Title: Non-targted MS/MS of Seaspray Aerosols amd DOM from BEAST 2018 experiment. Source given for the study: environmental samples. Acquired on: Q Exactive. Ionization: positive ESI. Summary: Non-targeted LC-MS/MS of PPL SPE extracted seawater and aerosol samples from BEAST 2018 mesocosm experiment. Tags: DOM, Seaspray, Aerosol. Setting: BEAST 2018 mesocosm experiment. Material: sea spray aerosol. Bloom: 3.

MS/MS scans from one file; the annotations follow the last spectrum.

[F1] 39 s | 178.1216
large (above 33% of base peak): m/z 119.0484 [C8H7O+],178.1212 [C11H16NO+ (precursor)]
medium (8-33%): m/z 91.0536 [C7H7+]
small (below 8%): m/z 80.0491
[F2] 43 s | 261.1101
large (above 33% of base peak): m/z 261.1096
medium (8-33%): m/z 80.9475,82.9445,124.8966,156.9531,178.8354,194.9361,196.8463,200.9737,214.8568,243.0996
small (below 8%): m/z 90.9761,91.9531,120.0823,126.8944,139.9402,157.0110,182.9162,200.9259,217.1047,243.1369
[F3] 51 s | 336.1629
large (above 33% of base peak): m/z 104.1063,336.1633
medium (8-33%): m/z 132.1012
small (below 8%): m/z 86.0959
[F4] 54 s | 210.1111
large (above 33% of base peak): m/z 192.1006 [C11H14NO2+],210.1112 [C11H16NO3+ (precursor)]
medium (8-33%): m/z 151.0381 [C8H7O3+]
small (below 8%): m/z 105.0327 [C7H5O+],127.8682,133.9257,149.9396,151.9367,151.9775,186.9051,192.0639
[F5] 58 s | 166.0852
large (above 33% of base peak): m/z 166.0852 [C9H12NO2+ (precursor)]
medium (8-33%): m/z 96.0438 [C5H6NO+],124.0385 [C6H6NO2+],148.1110
small (below 8%): m/z 83.0599,84.0804,87.0435 [C4H7O2+],88.9519,102.0210,107.0484 [C7H7O+],119.9504,120.0799 [C8H10N+],124.0747 [C7H10NO+],128.9857,131.0696,138.0549,138.0905 [C8H12NO+],142.9659,143.0010,148.0743
[F6] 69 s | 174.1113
large (above 33% of base peak): m/z 117.0539 [C5H9O3+],132.0647 [C5H10NO3+],174.1115 [C8H16NO3+ (precursor)]
medium (8-33%): m/z 85.0280 [C4H5O2+],89.0229 [C3H5O3+],99.0435 [C5H7O2+],114.0906 [C6H12NO+],148.9761
small (below 8%): m/z 86.0596,87.0434 [C4H7O2+],93.0695,104.0700 [C4H10NO2+],113.0591,114.0541,122.0184,123.0218,125.9604,130.9656,149.9395,150.0134,150.9409,150.9729,151.0169,156.1006,156.1373
[F7] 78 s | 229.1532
large (above 33% of base peak): m/z 86.0960 [C5H12N+],116.0699 [C5H10NO2+],229.1535 [C11H21N2O3+ (precursor)]
small (below 8%): m/z 90.9470,123.9447,128.9499,147.9619,148.9762,163.9395,164.9415,181.9498,182.9515,183.1481,187.9569
[F8] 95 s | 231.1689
large (above 33% of base peak): m/z 86.0960 [C5H12N+],132.1012 [C6H14NO2+],231.1693 [C11H23N2O3+ (precursor)]
medium (8-33%): m/z 173.0774,185.1642 [C10H21N2O+],207.9712
small (below 8%): m/z 86.0596 [C4H8NO+],93.0697,111.0432 [C6H7O2+],118.0859,146.9606,151.0750,168.1011 [C9H14NO2+],175.0752,184.9553,189.9619,192.9601,199.1511,210.9685,213.1571

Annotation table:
F1 (178.1216): Composition C11H16NO+; not identified further. Confidence 1.00.
F2 (261.1101): Unknown.
F3 (336.1629): Precursor ion composition C14H26NO8+; no structure assigned.
F4 (210.1111): Composition C11H16NO3+; not identified further. Confidence 1.00.
F5 (166.0852): Composition C9H12NO2+; not identified further.
F6 (174.1113): Ion C8H16NO3+, likely [M+H]+ of C8H15NO3; structure open. Confidence 0.83.
F7 (229.1532): Ion C11H21N2O3+, likely [M+H]+ of C11H20N2O3; structure open.
Possible structures for C11H20N2O3 [M+H]+ (probability): Leucylproline, CC(C)CC(N)C(=O)N1CCCC1C(=O)O, p=35%; H-Ile-Pro-OH, CCC(C)C(N)C(=O)N1CCCC1C(=O)O, p=15%; none of these, p=50%
F8 (231.1689): Ion C11H23N2O3+, likely [M+H]+ of C11H22N2O3; structure open.
